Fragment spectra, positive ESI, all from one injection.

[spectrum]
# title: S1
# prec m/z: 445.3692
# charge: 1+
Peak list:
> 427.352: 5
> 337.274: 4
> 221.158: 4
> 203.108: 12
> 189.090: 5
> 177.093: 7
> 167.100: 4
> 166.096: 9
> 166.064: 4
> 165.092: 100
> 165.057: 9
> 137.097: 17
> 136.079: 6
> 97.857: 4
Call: Composition C29H49O3+; not identified further. Confidence 0.99. Retention time: 672 s.
Ranked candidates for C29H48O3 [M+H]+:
- Cc1c(C)c2c(c(C)c1O)CC(=O)C(C)(CCCC(C)CCCC(C)CCCC(C)C)O2 (0.21)
- Cc1c(C)c2c(c(C)c1O)CCC(C=O)(CCCC(C)CCCC(C)CCCC(C)C)O2 (in silico) (0.03)
- other (0.76)
Peaks:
- 337.274 = C21H37O3+
- 203.108 = C13H15O2+
- 189.090 = C12H13O2+
- 177.093 = C11H13O2+
- 165.092 = C10H13O2+
- 165.057 = C9H9O3+
- 137.097 = C9H13O+

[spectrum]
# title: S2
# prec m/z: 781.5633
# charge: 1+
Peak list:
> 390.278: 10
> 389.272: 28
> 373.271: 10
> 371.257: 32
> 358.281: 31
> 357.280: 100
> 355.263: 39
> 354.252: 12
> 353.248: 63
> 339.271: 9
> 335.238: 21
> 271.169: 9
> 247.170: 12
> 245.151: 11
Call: Composition C48H77O8+; not identified further. Confidence 0.92. Retention time: 693 s.
Ranked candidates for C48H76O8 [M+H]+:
- CC(CCC(=O)O)C1CCC2C3C(O)CC4CC(OC(=O)CCC(C)C5CCC6C7C(O)CC8CC(O)CCC8(C)C7CC(=O)C56C)CCC4(C)C3CCC12C (0.09)
- CC(CCC(=O)OC1CCC2(C)C(C1)CC(O)C1C2CCC2(C)C(C(C)CCC(=O)O)CCC12)C1CCC2C3C(=O)C(O)C4CC(O)CCC4(C)C3CCC12C (in silico) (0.07)
- other (0.84)
Peaks:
- 389.272 = C24H37O4+
- 373.271 = C24H37O3+
- 371.257 = C24H35O3+
- 357.280 = C24H37O2+
- 355.263 = C24H35O2+
- 353.248 = C24H33O2+
- 339.271 = C24H35O+
- 335.238 = C24H31O+
- 271.169 = C18H23O2+
- 247.170 = C16H23O2+

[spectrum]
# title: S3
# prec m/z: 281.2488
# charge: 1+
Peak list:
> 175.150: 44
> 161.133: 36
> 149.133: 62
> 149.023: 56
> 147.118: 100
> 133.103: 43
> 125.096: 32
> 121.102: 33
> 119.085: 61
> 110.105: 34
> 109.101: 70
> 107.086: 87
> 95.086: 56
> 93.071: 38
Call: Best ion formula, uncertain: C18H33O2+. Confidence 0.76. Retention time: 709 s.
Peaks:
- 149.133 = C11H17+
- 147.118 = C11H15+
- 133.103 = C10H13+
- 125.096 = C8H13O+
- 121.102 = C9H13+
- 119.085 = C9H11+
- 109.101 = C8H13+
- 107.086 = C8H11+
- 95.086 = C7H11+
- 93.071 = C7H9+

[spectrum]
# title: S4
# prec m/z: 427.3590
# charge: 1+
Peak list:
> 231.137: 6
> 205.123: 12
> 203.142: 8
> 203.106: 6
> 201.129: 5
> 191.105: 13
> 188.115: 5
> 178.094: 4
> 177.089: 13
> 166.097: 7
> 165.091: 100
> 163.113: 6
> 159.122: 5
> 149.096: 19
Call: Composition C29H47O2+; not identified further. Confidence 0.94. Retention time: 725 s.
Ranked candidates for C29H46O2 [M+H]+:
- CC(C)=CCCC(C)=CCCC(C)CCCC1(C)CCc2c(C)c(O)c(C)c(C)c2O1 (0.48)
- other (0.52)
Peaks:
- 231.137 = C15H19O2+
- 205.123 = C13H17O2+
- 203.142 = C14H19O+
- 203.106 = C13H15O2+
- 201.129 = C14H17O+
- 191.105 = C12H15O2+
- 165.091 = C10H13O2+
- 163.113 = C11H15O+
- 149.096 = C10H13O+

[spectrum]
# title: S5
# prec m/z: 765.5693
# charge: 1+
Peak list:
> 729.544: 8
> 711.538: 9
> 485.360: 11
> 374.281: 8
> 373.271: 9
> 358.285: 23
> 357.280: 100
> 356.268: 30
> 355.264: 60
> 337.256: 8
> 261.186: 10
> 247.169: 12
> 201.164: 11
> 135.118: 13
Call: Composition C48H77O7+; not identified further. Likely class: Steroids and steroid derivatives. Confidence 0.91. Retention time: 726 s.
Ranked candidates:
- CC(CCC(=O)O)C1CCC2C3C(O)CC4CC(OC(=O)CCC(C)C5CCC6C7C(O)CC8CC(O)CCC8(C)C7CC(O)C56C)CCC4(C)C3CCC12C as [M+H-H2O]+ (0.14)
- CC(CCC(=O)OC1CCC2(C)C(C1)CC(O)C1C2CCC2(C)C(C(C)CCC(=O)O)CCC12)C1CCC2C3C(O)CC4CC(=O)CCC4(C)C3CCC12C as [M+H]+ (in silico) (0.08)
- CC(CCC(=O)OC1CCC2(C)C(C1)CC(O)C1C2CC(O)C2(C)C(C(C)CCC(=O)O)CCC12)C1CCC2C3C(O)CC4CC(O)CCC4(C)C3CCC12C as [M+H-H2O]+ (0.06)
- other (0.72)
Peaks:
- 729.544 = C48H73O5+ (2 H2O lost)
- 711.538 = C48H71O4+ (3 H2O lost)
- 485.360 = C31H49O4+
- 373.271 = C24H37O3+
- 357.280 = C24H37O2+
- 355.264 = C24H35O2+
- 261.186 = C17H25O2+
- 247.169 = C16H23O2+
- 201.164 = C15H21+
- 135.118 = C10H15+

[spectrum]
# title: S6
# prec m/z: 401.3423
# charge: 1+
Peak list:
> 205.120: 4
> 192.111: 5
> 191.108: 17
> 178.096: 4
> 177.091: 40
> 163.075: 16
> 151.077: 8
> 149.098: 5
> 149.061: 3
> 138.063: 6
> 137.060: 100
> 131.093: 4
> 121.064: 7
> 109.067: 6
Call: Composition C27H45O2+; not identified further. Likely class: Prenol lipids. Confidence 0.99. Retention time: 736 s.
Ranked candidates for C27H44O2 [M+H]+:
- CC(=CCCC1(C)CCc2cc(O)cc(C)c2O1)CCCC(C)CCCC(C)C (0.30)
- other (0.70)
Peaks:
- 191.108 = C12H15O2+
- 177.091 = C11H13O2+
- 163.075 = C10H11O2+
- 151.077 = C9H11O2+
- 149.098 = C10H13O+
- 137.060 = C8H9O2+
- 121.064 = C8H9O+
- 109.067 = C7H9O+

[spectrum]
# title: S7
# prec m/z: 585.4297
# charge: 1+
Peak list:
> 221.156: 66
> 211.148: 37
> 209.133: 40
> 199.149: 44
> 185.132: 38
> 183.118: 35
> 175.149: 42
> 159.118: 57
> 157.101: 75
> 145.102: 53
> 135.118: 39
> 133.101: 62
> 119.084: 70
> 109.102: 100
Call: Composition C40H57O3+; not identified further. Confidence 1.00. Retention time: 763 s.
Peaks:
- 221.156 = C14H21O2+
- 211.148 = C16H19+
- 209.133 = C16H17+
- 199.149 = C15H19+
- 185.132 = C14H17+
- 183.118 = C14H15+
- 175.149 = C13H19+
- 159.118 = C12H15+
- 157.101 = C12H13+
- 145.102 = C11H13+
- 135.118 = C10H15+
- 133.101 = C10H13+
- 119.084 = C9H11+
- 109.102 = C8H13+

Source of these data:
Organisms in the study include: Homo sapiens, Rattus norvegicus
MS platform: maXis
Preparation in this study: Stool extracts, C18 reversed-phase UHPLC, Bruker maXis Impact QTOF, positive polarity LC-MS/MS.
Method: C18 RP-UHPLC, positive mode, Bruker maXis Impact
Material: stool
Data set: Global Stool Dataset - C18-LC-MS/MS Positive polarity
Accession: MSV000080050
